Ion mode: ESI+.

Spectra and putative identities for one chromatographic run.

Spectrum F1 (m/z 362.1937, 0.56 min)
86.096 100 C5H12N+
215.139 85 C10H19N2O3+
120.066 75 C4H10NO3+
197.129 48 C10H17N2O2+
102.055 27 C4H8NO2+
326.172 22 C15H24N3O5+ (loss of 2 H2O)
70.065 21 C4H8N+
84.044 21 C4H6NO+
243.134 15 C11H19N2O4+
84.081 15 C5H10N+
ID: Ion C15H28N3O7+, likely [M+H]+ of C15H27N3O7; structure open. (p = 0.96).
Chance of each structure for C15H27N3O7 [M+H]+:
Ile-Glu-Thr, CCC(C)C(N)C(=O)NC(CCC(=O)O)C(=O)NC(C(=O)O)C(C)O: 0.25
Leu-Glu-Thr, CC(C)CC(N)C(=O)NC(CCC(=O)O)C(=O)NC(C(=O)O)C(C)O: 0.05
none of these: 0.70

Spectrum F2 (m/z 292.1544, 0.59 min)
292.154 100 precursor
58.066 45 C3H8N+
274.143 21 C16H20NO3+ (loss of H2O)
84.081 13 C5H10N+
70.065 11 C4H8N+
268.891 10
81.034 10 C5H5O+
86.096 10 C5H12N+
123.044 10 C7H7O2+
72.081 7 C4H10N+
ID: Best ion formula, uncertain: C16H22NO4+. (p = 0.86)

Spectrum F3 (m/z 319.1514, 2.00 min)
277.129 100 C13H17N4O3+ (loss of CH2N2)
319.151 60 precursor
302.125 50 C14H16N5O3+ (loss of NH3)
159.113 23 C7H15N2O2+
259.119 20 C13H15N4O2+ (loss of CH4N2O)
278.133 15
231.076 10 C12H11N2O3+ (loss of C2H8N4)
303.128 10
233.139 6 C12H17N4O+ (loss of C2H2N2O2)
284.114 6 C14H14N5O2+ (loss of H2O + NH3)
ID: Best ion formula, uncertain: C14H19N6O3+. (p = 0.77)

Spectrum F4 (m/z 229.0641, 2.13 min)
95.049 100 C6H7O+
229.064 58 precursor
212.038 52 C9H10NO3S+ (loss of NH3)
99.044 34 C5H7O2+
153.091 26 C9H13O2+ (loss of N2OS)
158.096 21
70.065 13 C4H8N+
86.096 13
109.065 11 C7H9O+
186.058 10 C8H12NO2S+ (loss of HNCO)
ID: Best ion formula, uncertain: C9H13N2O3S+. (p = 0.63)

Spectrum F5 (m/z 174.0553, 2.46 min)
146.060 100 C9H8NO+ (loss of CO)
86.097 17
147.064 11
125.003 7
132.102 5
100.112 5
128.107 4
106.992 4
132.045 4
95.086 3
ID: Ion C10H8NO2+, likely [M+H]+ of C10H7NO2; structure open. (p = 0.95).
Chance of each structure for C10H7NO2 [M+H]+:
2-quinolinecarboxylic acid, O=C(O)c1ccc2ccccc2n1: 0.42
none of these: 0.58

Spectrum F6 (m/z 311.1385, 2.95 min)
188.071 100 C11H10NO2+
107.049 67 C7H7O+
146.060 21 C9H8NO+
294.112 17 C18H16NO3+ (loss of NH3)
189.074 15
168.102 7
108.053 6
95.086 4
144.081 4 C10H10N+
295.116 4
ID: Level 3: C18H18N2O3 | [M+H]+ | O=C(O)C(Cc1c[nH]c2ccccc12)NCc1ccccc1O or isomer

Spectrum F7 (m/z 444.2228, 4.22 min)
149.060 100 C9H9O2+
163.075 72 C10H11O2+
202.084 65
444.225 43 precursor
105.034 27 C7H5O+
315.168 26 C15H25NO6+•
159.065 24 C7H11O4+
59.050 22 C3H7O+
148.074 16
193.086 14 C11H13O3+
ID: Composition C21H34NO9+; not identified further. (p = 0.98)

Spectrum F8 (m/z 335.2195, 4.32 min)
335.219 100 precursor
107.086 15 C8H11+
301.217 12
176.071 7
81.070 7 C6H9+
90.977 7
161.096 6 C11H13O+
95.085 6 C7H11+
80.948 6
109.101 6 C8H13+
ID: Composition C18H32NaO4+; not identified further. Another ion of the same compound would help confirm this. (p = 0.90)

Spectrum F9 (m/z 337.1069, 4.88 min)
135.044 100 C8H7O2+
289.086 49 C19H13O3+ (loss of CH4O2)
185.060 39 C12H9O2+
267.065 37 C16H11O4+ (loss of C4H6O)
319.097 27 C20H15O4+ (loss of H2O)
261.091 22 C18H13O2+ (loss of C2H4O3)
266.057 19 C16H10O4+•
215.070 19 C13H11O3+
187.076 13 C12H11O2+
231.080 12 C17H11O+
ID: [M+H-H2O]+, C20H18O6, c1cc2c(cc1C1OCC3C(c4ccc5c(c4)OCO5)OCC13)OCO2, Sesamin [level 2]

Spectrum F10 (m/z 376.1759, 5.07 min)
149.060 100 C9H9O2+
337.104 37
150.063 11
105.033 8 C7H5O+ benzoyl
ID: Best structure, with high confidence: Triethylene glycol dibenzoate, O=C(OCCOCCOCCOC(=O)c1ccccc1)c1ccccc1 (C20H22O6, [M+NH4]+). (p = 0.90).
Chance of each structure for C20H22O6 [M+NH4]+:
Triethylene glycol dibenzoate, O=C(OCCOCCOCCOC(=O)c1ccccc1)c1ccccc1: 0.90
none of these: 0.10

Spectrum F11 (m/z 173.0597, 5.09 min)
173.060 100 precursor
143.049 77 C10H7O+ (loss of CH2O)
115.054 64 C9H7+ (loss of C2H2O2)
100.112 13
150.014 11
161.060 8
122.020 7
144.053 6
128.144 6
116.058 5
ID: Composition C11H9O2+; not identified further. May be an in-source fragment. (p = 0.97)

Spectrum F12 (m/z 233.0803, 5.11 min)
173.060 100 C11H9O2+ (loss of C2H4O2)
185.060 46 C12H9O2+ (loss of CH4O2)
174.063 15
143.049 9 C10H7O+ (loss of C3H6O3)
164.930 7
135.044 7 C8H7O2+ (loss of C5H6O2)
233.079 7 precursor
145.065 6 C10H9O+ (loss of C3H4O3)
186.063 5
164.921 5
ID: Composition C13H13O4+; not identified further. (p = 0.99).
Chance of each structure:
O=C1CC2Cc3cc4c(cc3CC2O1)OCO4 as [M+H]+: 0.10
O=C1CCC(C=Cc2ccc3c(c2)OCO3)O1 as [M+H]+ (in silico): 0.09
Samin, OC1OCC2C(c3ccc4c(c3)OCO4)OCC12 as [M+H-H2O]+: 0.05
5-(1,3-benzodioxol-5-yl)-3-methylpenta-2,4-dienoic acid, CC(C=Cc1ccc2c(c1)OCO2)=CC(=O)O as [M+H]+: 0.04
none of these: 0.72

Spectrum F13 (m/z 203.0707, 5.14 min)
173.060 100 C11H9O2+ (loss of CH2O)
185.060 37 C12H9O2+ (loss of H2O)
143.049 33 C10H7O+ (loss of C2H4O2)
135.044 18 C8H7O2+ (loss of C4H4O)
113.964 17
115.054 16 C9H7+ (loss of C3H4O3)
174.063 12
126.055 10
186.063 8
109.065 8
ID: Composition C12H11O3+; not identified further. (p = 1.00).
Chance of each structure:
5-(1,3-benzodioxol-5-yl)penta-2,4-dienal, O=CC=CC=Cc1ccc2c(c1)OCO2 as [M+H]+: 0.25
OCC1C=COC1c1ccc2c(c1)OCO2 as [M+H-H2O]+: 0.03
none of these: 0.72

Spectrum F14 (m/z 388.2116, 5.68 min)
163.075 100 C10H11O2+
105.034 19 C7H5O+
164.079 11
89.060 6
133.086 3
177.091 2
71.086 2
ID: Composition C22H30NO5+; not identified further. (p = 0.99)

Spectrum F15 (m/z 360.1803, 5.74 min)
163.075 100 C10H11O2+
105.034 31 C7H5O+
95.086 12 C7H11+
149.133 11 C11H17+
164.079 11
135.117 11 C10H15+
81.070 10 C6H9+
121.101 9 C9H13+
109.101 7 C8H13+
163.148 6 C12H19+
ID: Ion C20H26NO5+, likely [M+NH4]+ of C20H22O5; structure open. Likely class: Benzene and substituted derivatives. (p = 0.95).
Chance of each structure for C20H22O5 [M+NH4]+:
Di(propylene glycol) dibenzoate, CC(COCC(C)OC(=O)c1ccccc1)OC(=O)c1ccccc1: 0.30
2-(2-benzoyloxypropoxy)propyl benzoate, CC(COC(=O)c1ccccc1)OCC(C)OC(=O)c1ccccc1: 0.15
2-(1-benzoyloxypropan-2-yloxy)propyl benzoate, CC(COC(=O)c1ccccc1)OC(C)COC(=O)c1ccccc1: 0.06
3-(3-benzoyloxypropoxy)propyl benzoate, O=C(OCCCOCCCOC(=O)c1ccccc1)c1ccccc1: 0.05
none of these: 0.44

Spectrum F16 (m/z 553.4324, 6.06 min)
89.060 100 C4H9O2+
133.086 51 C6H13O3+
71.086 47 C5H11+
57.070 44 C4H9+
85.101 28 C6H13+
99.044 12 C5H7O2+
177.112 10 C8H17O4+
64.978 10
87.044 7 C4H7O2+
69.070 6 C5H9+
ID: Composition C29H61O9+; not identified further. (p = 0.99)
